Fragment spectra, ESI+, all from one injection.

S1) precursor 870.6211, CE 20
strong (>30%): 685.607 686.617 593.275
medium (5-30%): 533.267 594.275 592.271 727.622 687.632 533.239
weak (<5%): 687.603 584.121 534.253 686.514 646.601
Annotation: Fragment formulas: 687.632 C45H83O4+, 687.603 C41H84O5P+, 686.617 C41H85NO4P+. [M+H]+ of PS 42:3, C48H88NO10P (rule-based lipid annotation). Sum composition; the individual chains are not resolved. tR 5.4 min.

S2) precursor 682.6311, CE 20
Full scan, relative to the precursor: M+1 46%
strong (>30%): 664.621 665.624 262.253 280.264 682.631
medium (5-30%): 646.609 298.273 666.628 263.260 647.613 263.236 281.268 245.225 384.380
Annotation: Fragments: 664.621 C42H82NO4+, 280.264 C18H34NO+, 262.253 C18H32N+. Ion C42H84NO5+, likely [M+H]+ of C42H83NO5; structure open. Class: Sphingolipids. tR 5.7 min.

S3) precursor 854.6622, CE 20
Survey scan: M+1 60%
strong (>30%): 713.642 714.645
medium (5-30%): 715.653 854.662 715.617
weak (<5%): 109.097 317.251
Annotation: phosphatidylethanolamine; PE 44:3; C49H92NO8P; [M+H]+. tR 6.3 min.

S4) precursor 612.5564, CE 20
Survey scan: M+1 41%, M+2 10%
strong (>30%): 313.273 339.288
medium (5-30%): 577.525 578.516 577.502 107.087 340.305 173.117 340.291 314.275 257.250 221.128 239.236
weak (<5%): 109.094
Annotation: Peaks explained: 578.516 C36H68NO4+, 577.525 C37H69O4+, 339.288 C21H39O3+, 313.273 C19H37O3+. Ion formula C37H74NO5+; adduct and structure open. Class: Glycerolipids. tR 5.4 min.

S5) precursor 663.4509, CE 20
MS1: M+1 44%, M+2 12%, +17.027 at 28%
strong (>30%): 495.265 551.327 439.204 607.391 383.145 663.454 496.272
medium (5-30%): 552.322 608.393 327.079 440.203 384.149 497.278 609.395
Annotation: Fragments: 607.391 C38H56O4P+, 551.327 C34H48O4P+, 495.265 C30H40O4P+, 439.204 C26H32O4P+. C42H63O4P, seen as [M+H]+. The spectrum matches Tris(2,4-di-tert-butylphenyl)phosphate, CC(C)(C)c1ccc(OP(=O)(Oc2ccc(C(C)(C)C)cc2C(C)(C)C)Oc2ccc(C(C)(C)C)cc2C(C)(C)C)c(C(C)(C)C)c1 (MSI level 2). Stereochemistry is not determined. Class: Organic phosphoric acids and derivatives. tR 5.1 min.

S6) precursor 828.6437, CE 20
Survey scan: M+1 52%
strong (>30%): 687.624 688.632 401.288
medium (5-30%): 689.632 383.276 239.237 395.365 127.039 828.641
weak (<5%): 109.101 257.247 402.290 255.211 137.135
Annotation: Peaks explained: 395.365 C29H47+, 239.237 C16H31O+, 127.039 C6H7O3+. Level 3: PE 42:2 | C47H90NO8P | [M+H]+. tR 6.1 min.

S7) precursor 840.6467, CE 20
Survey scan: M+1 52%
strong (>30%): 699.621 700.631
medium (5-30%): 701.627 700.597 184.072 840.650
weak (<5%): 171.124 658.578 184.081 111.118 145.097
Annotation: Peaks explained: 700.597 C41H83NO5P+, 184.072 C5H15NO4P+. Ion formula C48H91NO8P+; adduct and structure open. Class: Glycerophospholipids. tR 6.0 min.

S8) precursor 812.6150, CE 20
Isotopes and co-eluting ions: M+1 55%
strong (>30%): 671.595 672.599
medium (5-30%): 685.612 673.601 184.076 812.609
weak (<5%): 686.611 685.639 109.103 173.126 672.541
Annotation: Assigned ions: 686.611 C44H80NO4+, 184.076 C12H10NO+. Ion formula C46H87NO8P+; adduct and structure open. tR 5.5 min.

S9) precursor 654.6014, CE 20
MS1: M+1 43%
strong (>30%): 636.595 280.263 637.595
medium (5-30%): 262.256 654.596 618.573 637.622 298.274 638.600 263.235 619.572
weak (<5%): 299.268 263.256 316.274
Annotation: Main product ions: 636.595 C40H78NO4+, 298.274 C18H36NO2+, 280.263 C18H34NO+, 262.256 C18H32N+. Ion C40H80NO5+, likely [M+H]+ of C40H79NO5; structure open. Class: Sphingolipids. tR 5.2 min.

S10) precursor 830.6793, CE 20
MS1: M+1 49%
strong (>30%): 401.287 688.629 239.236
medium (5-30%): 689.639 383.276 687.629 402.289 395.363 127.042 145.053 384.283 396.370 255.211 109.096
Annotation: Peaks explained: 689.639 C45H85O4+, 688.629 C44H82NO4+, 687.629 C45H83O4+, 239.236 C16H31O+. Ion formula C51H92NO7+; adduct and structure open. tR 6.1 min.

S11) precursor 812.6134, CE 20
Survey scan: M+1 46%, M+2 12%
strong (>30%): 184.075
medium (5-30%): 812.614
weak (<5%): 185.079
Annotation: [M+H]+ of PC 38:3, C46H86NO8P. tR 4.9 min.

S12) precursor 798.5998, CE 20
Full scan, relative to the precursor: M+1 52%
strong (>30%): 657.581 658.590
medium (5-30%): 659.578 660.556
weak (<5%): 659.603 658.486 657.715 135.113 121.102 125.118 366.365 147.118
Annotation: Main product ions: 660.556 C41H74NO5+, 658.590 C39H81NO4P+. Fragments are those of a phosphatidylethanolamine. Mass fits PE 40:3, C45H84NO8P, as [M+H]+. tR 5.3 min.

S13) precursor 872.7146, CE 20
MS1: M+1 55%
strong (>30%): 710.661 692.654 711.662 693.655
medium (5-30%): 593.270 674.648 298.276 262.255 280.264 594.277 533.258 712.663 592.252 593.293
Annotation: Ion C50H98NO10+, likely [M+H]+ of C50H97NO10; structure open. Class: Sphingolipids. tR 5.8 min.

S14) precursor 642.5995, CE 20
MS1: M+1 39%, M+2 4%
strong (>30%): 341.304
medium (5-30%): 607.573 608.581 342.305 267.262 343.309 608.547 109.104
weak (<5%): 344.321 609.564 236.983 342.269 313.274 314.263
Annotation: Head-group and chain ions give diacylglycerol: DG 18:0_18:0, C39H76O5, [M+NH4]+. The spectrum gives chain length, not branching or attachment site. tR 6.3 min.

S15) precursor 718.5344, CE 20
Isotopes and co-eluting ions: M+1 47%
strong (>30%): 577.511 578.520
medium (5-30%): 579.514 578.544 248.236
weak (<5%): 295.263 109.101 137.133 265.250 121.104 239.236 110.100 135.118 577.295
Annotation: Fragments: 579.514 C33H72O5P+, 248.236 C17H30N+. Level 3: PE 34:1 | C39H76NO8P | [M+H]+. Sum composition; the individual chains are not resolved. tR 4.5 min.

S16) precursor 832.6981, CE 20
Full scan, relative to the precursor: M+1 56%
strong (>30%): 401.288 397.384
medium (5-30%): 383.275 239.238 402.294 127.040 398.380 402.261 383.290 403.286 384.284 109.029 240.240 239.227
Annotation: Main product ions: 403.286 C25H39O4+, 398.380 C28H48N+, 397.384 C29H49+, 383.275 C29H35+, 239.238 C16H31O+, 127.040 C6H7O3+. Ion C51H94NO7+, likely [M+NH4]+ of C51H90O7; structure open. Class: Steroids and steroid derivatives. tR 6.2 min.
Candidates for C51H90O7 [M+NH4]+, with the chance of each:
0.06 CCC(CCC(C)C1CCC2C3CC=C4CC(OC5OC(COC(=O)CCCCCCCCCCCCC(C)C)C(O)C(O)C5O)CCC4(C)C3CCC12C)C(C)C
0.05 CCCCCCCCCCCCCCCC(=O)OC1C(OC2CCC3(C)C(=CCC4C3CCC3(C)C(C(C)CCC(CC)C(C)C)CCC43)C2)OC(CO)C(O)C1O
0.04 CCCCCCCCCCCCCCCC(=O)OC1C(CO)OC(OC2CCC3(C)C(=CCC4C3CCC3(C)C(C(C)CCC(CC)C(C)C)CCC43)C2)C(O)C1O
0.03 CCCCCCCCCCCCCCCC(=O)OCC1OC(OC2C=C3CCC4C(CCC5(C)C(C(C)CCC(CC)C(C)C)CCC45)C3(C)CC2)C(O)C(O)C1O (in silico)
0.82 something else

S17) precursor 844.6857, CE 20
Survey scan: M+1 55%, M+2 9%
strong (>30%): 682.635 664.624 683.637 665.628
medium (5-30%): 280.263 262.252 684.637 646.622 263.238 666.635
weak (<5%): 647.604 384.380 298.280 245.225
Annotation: Peaks explained: 682.635 C42H84NO5+, 664.624 C42H82NO4+, 280.263 C18H34NO+, 262.252 C18H32N+. Ion C48H94NO10+, likely [M+H]+ of C48H93NO10; structure open. Class: Sphingolipids. tR 5.3 min.

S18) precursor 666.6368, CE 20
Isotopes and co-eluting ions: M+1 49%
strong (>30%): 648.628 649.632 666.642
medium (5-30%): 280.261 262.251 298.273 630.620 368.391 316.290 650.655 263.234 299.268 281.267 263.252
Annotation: Fragment formulas: 648.628 C42H82NO3+, 630.620 C42H80NO2+, 368.391 C24H50NO+, 298.273 C18H36NO2+, 280.261 C18H34NO+, 262.251 C18H32N+. Ion formula C42H84NO4+; adduct and structure open. Class: Sphingolipids. tR 5.9 min.

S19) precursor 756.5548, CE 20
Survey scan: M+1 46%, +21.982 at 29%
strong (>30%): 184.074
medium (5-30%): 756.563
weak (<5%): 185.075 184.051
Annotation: Ion C42H79NO8P+, likely [M+H]+ of C42H78NO8P; structure open. Class: Glycerophospholipids. tR 4.7 min.

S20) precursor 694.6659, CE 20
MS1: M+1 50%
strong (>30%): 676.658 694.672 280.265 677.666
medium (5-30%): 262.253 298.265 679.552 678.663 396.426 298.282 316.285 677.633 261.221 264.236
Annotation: Fragments: 676.658 C44H86NO3+, 280.265 C18H34NO+, 262.253 C18H32N+. Ion C44H88NO4+, likely [M+H]+ of C44H87NO4; structure open. Class: Sphingolipids. tR 6.4 min.

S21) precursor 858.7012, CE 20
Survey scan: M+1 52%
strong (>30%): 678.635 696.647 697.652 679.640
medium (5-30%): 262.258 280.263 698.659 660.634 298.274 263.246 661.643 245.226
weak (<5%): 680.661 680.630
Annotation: Fragment formulas: 697.652 C47H85O3+, 696.647 C43H86NO5+, 678.635 C43H84NO4+, 280.263 C18H34NO+. Ion C49H96NO10+, likely [M+H]+ of C49H95NO10; structure open. Class: Sphingolipids. tR 5.5 min.

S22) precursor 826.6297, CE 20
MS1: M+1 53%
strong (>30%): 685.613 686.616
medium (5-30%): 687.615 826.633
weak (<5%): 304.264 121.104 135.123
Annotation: Fragments are those of a phosphatidylethanolamine. Mass fits PE 42:3, C47H88NO8P, as [M+H]+. tR 5.8 min.

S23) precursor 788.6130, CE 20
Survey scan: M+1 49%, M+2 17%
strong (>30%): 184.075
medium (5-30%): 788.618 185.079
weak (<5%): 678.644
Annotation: phosphatidylcholine; PC 36:1; C44H86NO8P; [M+H]+. tR 5.0 min.

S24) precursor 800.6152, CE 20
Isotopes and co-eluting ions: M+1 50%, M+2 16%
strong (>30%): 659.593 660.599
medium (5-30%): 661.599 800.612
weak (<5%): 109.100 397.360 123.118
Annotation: Fragments are those of a phosphatidylethanolamine. Mass fits PE 40:2, C45H86NO8P, as [M+H]+. Sum composition; the individual chains are not resolved. tR 5.6 min.

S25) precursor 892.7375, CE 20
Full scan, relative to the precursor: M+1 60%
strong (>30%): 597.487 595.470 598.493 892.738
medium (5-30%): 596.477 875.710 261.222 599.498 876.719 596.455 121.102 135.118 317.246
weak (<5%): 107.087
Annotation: Fragment formulas: 875.710 C57H95O6+, 597.487 C39H65O4+, 595.470 C39H63O4+. triacylglycerol; TG 54:8; C57H94O6; [M+NH4]+. tR 7.5 min.

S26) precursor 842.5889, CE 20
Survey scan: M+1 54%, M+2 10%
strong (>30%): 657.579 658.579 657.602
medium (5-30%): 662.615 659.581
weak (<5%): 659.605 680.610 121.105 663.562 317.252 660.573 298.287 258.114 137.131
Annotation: Level 3: PS 40:3 | C46H84NO10P | [M+H]+. tR 4.9 min.

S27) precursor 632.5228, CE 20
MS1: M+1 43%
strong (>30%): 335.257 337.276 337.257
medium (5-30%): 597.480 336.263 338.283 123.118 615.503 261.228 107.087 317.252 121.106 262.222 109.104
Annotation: Fragments: 615.503 C39H67O5+, 338.283 C24H36N+, 337.276 C21H37O3+, 335.257 C21H35O3+, 123.118 C9H15+, 107.087 C8H11+. Ion formula C39H70NO5+; adduct and structure open. tR 4.6 min.

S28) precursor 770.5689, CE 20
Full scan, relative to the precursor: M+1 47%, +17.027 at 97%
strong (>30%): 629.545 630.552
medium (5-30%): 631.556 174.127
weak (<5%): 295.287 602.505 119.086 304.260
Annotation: [M+H]+ of PE 38:3, C43H80NO8P (rule-based lipid annotation). tR 4.8 min.

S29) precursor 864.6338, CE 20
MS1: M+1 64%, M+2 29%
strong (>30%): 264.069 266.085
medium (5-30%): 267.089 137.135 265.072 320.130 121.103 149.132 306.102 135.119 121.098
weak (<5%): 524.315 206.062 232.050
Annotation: Unknown. tR 6.9 min.

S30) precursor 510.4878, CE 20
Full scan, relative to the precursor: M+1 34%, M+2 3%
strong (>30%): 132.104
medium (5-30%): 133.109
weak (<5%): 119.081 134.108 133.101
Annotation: Ion formula C32H64NO3+; adduct and structure open. Class: Carboxylic acids and derivatives. tR 4.9 min.

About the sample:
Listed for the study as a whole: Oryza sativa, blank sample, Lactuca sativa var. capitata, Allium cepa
Acquired on: Waters Xevo G2 Q-Tof
Sample metadata: tissue: leaf, stem; growth med: soil (promix and vermiculite); cultivar: Kyoshizuku; organism: Cucumis sativus
Project: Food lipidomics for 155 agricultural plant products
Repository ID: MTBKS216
